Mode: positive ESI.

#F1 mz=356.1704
STRONG (30-100%): [134.096 [C9H12N+] / 160.112 [C11H14N+] / 236.128 [C13H18NO3+]]
MEDIUM (5-30%): [74.097 [C4H12N+] / 87.045 [C4H7O2+] / 103.039 [C4H7O3+] / 132.081 [C9H10N+] / 133.089 [C9H11N+•] / 145.088 / 205.072 [C8H13O6+] / 236.153 / 280.155 [C15H22NO4+ (loss of C2H4O3)]]
WEAK (0-5%): [107.086 [C8H11+] / 118.066 / 144.080 / 338.141]
Call: Ion formula C17H26NO7+; adduct and structure open. Likely class: Benzene and substituted derivatives. (p = 0.97). Observed at 3.4 min.

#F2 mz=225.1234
STRONG (30-100%): [110.060 [C6H8NO+] / 128.071 [C6H10NO2+ (loss of C5H7NO)]]
MEDIUM (5-30%): [68.050 [C4H6N+] / 225.123 [precursor]]
WEAK (0-5%): [69.034 / 71.050 / 86.060 / 98.061 / 99.044 / 100.076 / 123.080 / 137.096 / 140.070 [C7H10NO2+ (loss of C4H7NO)] / 169.101 / 183.115 / 207.137]
Call: Likely formula C11H16N2O3 ([M+H]+, ion C11H17N2O3+). (p = 0.94). Observed at 3.4 min.

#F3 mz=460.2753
STRONG (30-100%): [99.044 [C5H7O2+]]
MEDIUM (5-30%): [55.018 [C3H3O+] / 73.029 [C3H5O2+] / 74.097 / 89.060 [C4H9O2+] / 117.055 [C5H9O3+] / 161.081 [C7H13O4+]]
WEAK (0-5%): [87.044 / 103.039 / 133.086 [C6H13O3+]]
Call: Ion formula C19H42NO11+; adduct and structure open. (p = 0.98). Observed at 3.4 min.

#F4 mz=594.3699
STRONG (30-100%): [89.060 [C4H9O2+] / 133.086 [C6H13O3+]]
MEDIUM (5-30%): [87.044 [C4H7O2+] / 101.060 [C5H9O2+] / 145.085 [C7H13O3+] / 177.112 [C8H17O4+]]
WEAK (0-5%): [57.034 / 73.029 / 135.853 / 139.826 / 245.239 / 295.899]
Call: Likely formula C25H52O14 ([M+NH4]+, ion C25H56NO14+). Likely class: Glycerolipids. (p = 0.96). Observed at 3.5 min.
Candidates for C25H52O14 [M+NH4]+, with the chance of each: OCCOCCOCCOCCOCCOCCOCC(O)COCCOCCOCCOCCOCCO (in silico) 0.07; OCCOCCOCCOCCOCCOCCOCCOCCOCCOCCOCCOCC(O)CO (in silico) 0.05; COC(O)COCCOCCOCCOCCOCCOCCOCCOCCOCCOCCOCCO 0.04; OCCOCCOCCOCCOCCOCCOCCOCC(O)COCCOCCOCCOCCO (in silico) 0.03; none of these 0.81

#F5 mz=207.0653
STRONG (30-100%): [161.060 [C10H9O2+ (loss of CH2O2)] / 189.055 [C11H9O3+ (loss of H2O)] / 207.065 [precursor]]
MEDIUM (5-30%): [69.034 [C4H5O+] / 95.086 / 97.029 [C5H5O2+] / 105.070 [C8H9+] / 107.086 [C8H11+ (loss of C3O4)] / 119.085 [C9H11+ (loss of C2O4)] / 133.065 [C9H9O+ (loss of C2H2O3)] / 137.060 [C8H9O2+ (loss of C3H2O2)] / 147.044 [C9H7O2+ (loss of C2H4O2)] / 147.080 / 147.117 / 149.096 / 161.095 / 165.055 [C9H9O3+ (loss of C2H2O)] / 189.128]
Call: Ion formula C11H11O4+; adduct and structure open. (p = 0.98). Observed at 3.5 min.

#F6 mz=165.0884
STRONG (30-100%): [165.088 [precursor]]
MEDIUM (5-30%): [69.045 [C3H5N2+ (loss of C3H4N4)] / 72.056 / 82.041 [C3H4N3+ (loss of C3H5N3)] / 98.072 [C4H8N3+ (loss of C2HN3)] / 111.067 [C4H7N4+ (loss of C2H2N2)] / 123.067 [C5H7N4+ (loss of CH2N2)] / 136.062 [C5H6N5+ (loss of CH3N)] / 138.077 [C5H8N5+ (loss of HCN)] / 141.979]
WEAK (0-5%): [57.045 [C2H5N2+] / 68.025 / 84.056 [C3H6N3+ (loss of C3H3N3)] / 94.040 [C4H4N3+ (loss of C2H5N3)] / 95.086 / 119.086 / 123.080 / 147.045]
Call: Ion formula C6H9N6+; adduct and structure open. (p = 0.98). Observed at 3.5 min.

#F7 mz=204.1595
STRONG (30-100%): [88.076 [C4H10NO+] / 106.087 [C4H12NO2+ (loss of C6H10O)] / 143.107 [C8H15O2+ (loss of C2H7NO)] / 176.071]
MEDIUM (5-30%): [56.050 [C3H6N+] / 70.066 [C4H8N+] / 71.086 [C5H11+] / 99.081 [C6H11O+] / 186.092]
WEAK (0-5%): [89.924 / 152.938 / 186.149 [C10H20NO2+ (loss of H2O)] / 204.158 [precursor]]
Call: Likely formula C10H21NO3 ([M+H]+, ion C10H22NO3+). Likely class: Fatty Acyls. (p = 0.95). Observed at 3.5 min.
Candidates for C10H21NO3 [M+H]+, with the chance of each: N,N-bis(2-hydroxyethyl)hexanamide, CCCCCC(=O)N(CCO)CCO 0.51; none of these 0.49

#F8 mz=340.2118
STRONG (30-100%): [122.097 [C8H12N+] / 140.107 [C8H14NO+] / 340.213 [precursor]]
MEDIUM (5-30%): [74.097 [C4H12N+] / 103.039 [C4H7O3+] / 155.107 [C9H15O2+]]
WEAK (0-5%): [59.050 [C3H7O+] / 99.044 [C5H7O2+] / 101.060 [C5H9O2+] / 149.957 / 161.081 [C7H13O4+] / 161.096 [C11H13O+] / 187.775 / 277.111]
Call: Likely formula C18H29NO5 ([M+H]+, ion C18H30NO5+). (p = 0.93). Observed at 3.6 min.

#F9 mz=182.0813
STRONG (30-100%): [124.076 [C7H10NO+ (loss of C2H2O2)] / 136.076 [C8H10NO+ (loss of CH2O2)] / 164.071 [C9H10NO2+ (loss of H2O)]]
MEDIUM (5-30%): [116.966 / 139.982]
WEAK (0-5%): [140.070 / 140.107 / 164.107 / 182.081 [precursor]]
Call: Ion formula C9H12NO3+; adduct and structure open. (p = 1.00). Observed at 3.7 min.

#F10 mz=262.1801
STRONG (30-100%): [262.180 [precursor]]
MEDIUM (5-30%): [69.034 [C4H5O+] / 74.061 [C3H8NO+] / 91.054 [C7H7+] / 107.049 [C7H7O+] / 123.080 [C8H11O+] / 133.065 [C9H9O+] / 135.080 [C9H11O+] / 201.127 [C14H17O+ (loss of C2H7NO)] / 202.087 / 216.102 / 220.097 / 232.169 [C15H22NO+ (loss of CH2O)] / 244.099 / 244.169 [C16H22NO+ (loss of H2O)]]
WEAK (0-5%): [79.055 [C6H7+]]
Call: Ion formula C16H24NO2+; adduct and structure open. (p = 1.00). Observed at 3.7 min.
Candidates, with the chance of each: 4-(3-methyl-1-oxa-3-azaspiro[5.5]undecan-5-yl)phenol, CN1COC2(CCCCC2)C(c2ccc(O)cc2)C1 as [M+H]+ 0.17; C[N+](C)([O-])CC(c1ccc(O)cc1)C1(O)CCCCC1 as [M+H-H2O]+ 0.04; none of these 0.79

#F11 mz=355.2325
STRONG (30-100%): [89.060 [C4H9O2+] / 99.081 [C6H11O+] / 133.086 [C6H13O3+]]
MEDIUM (5-30%): [69.070 [C5H9+] / 74.097 / 81.070 [C6H9+] / 87.045 [C4H7O2+] / 91.058 / 93.070 [C7H9+] / 97.065 [C6H9O+] / 99.045 [C5H7O2+] / 109.065 [C7H9O+] / 161.096 [C11H13O+] / 173.097 [C12H13O+] / 187.133 [C10H19O3+] / 215.109 / 219.119 / 285.013]
Call: Likely formula C16H34O8 ([M+H]+, ion C16H35O8+). Likely class: Organooxygen compounds. (p = 0.95). Observed at 3.7 min.
Candidates for C16H34O8 [M+H]+, with the chance of each: CCC(CO)(COCCOCCO)COCCOCCOCCO (in silico) 0.11; OCCOCCOCCOCCCCOCCOCCOCCO 0.05; none of these 0.84

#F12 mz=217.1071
STRONG (30-100%): [111.044 [C6H7O2+] / 155.070 [C8H11O3+ (loss of C2H6O2)] / 173.081 [C8H13O4+ (loss of C2H4O)] / 217.106 [precursor]]
MEDIUM (5-30%): [55.055 [C4H7+] / 83.050 [C5H7O+] / 89.060 [C4H9O2+] / 93.070 [C7H9+] / 101.060 [C5H9O2+] / 107.086 [C8H11+] / 127.075 [C7H11O2+ (loss of C3H6O3)] / 129.055 [C6H9O3+ (loss of C4H8O2)] / 199.096]
WEAK (0-5%): [85.065 [C5H9O+] / 87.044 [C4H7O2+] / 89.024 [C3H5O3+] / 113.060 [C6H9O2+] / 135.117]
Call: Ion formula C10H17O5+; adduct and structure open. (p = 0.90). Observed at 3.8 min.

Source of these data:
Source given for the study: environmental samples
Instrument: Q Exactive HF
Preparation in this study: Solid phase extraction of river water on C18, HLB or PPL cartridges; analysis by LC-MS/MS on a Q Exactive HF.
Extract: HLB solid phase extraction
Material: river water dissolved organic matter
Study: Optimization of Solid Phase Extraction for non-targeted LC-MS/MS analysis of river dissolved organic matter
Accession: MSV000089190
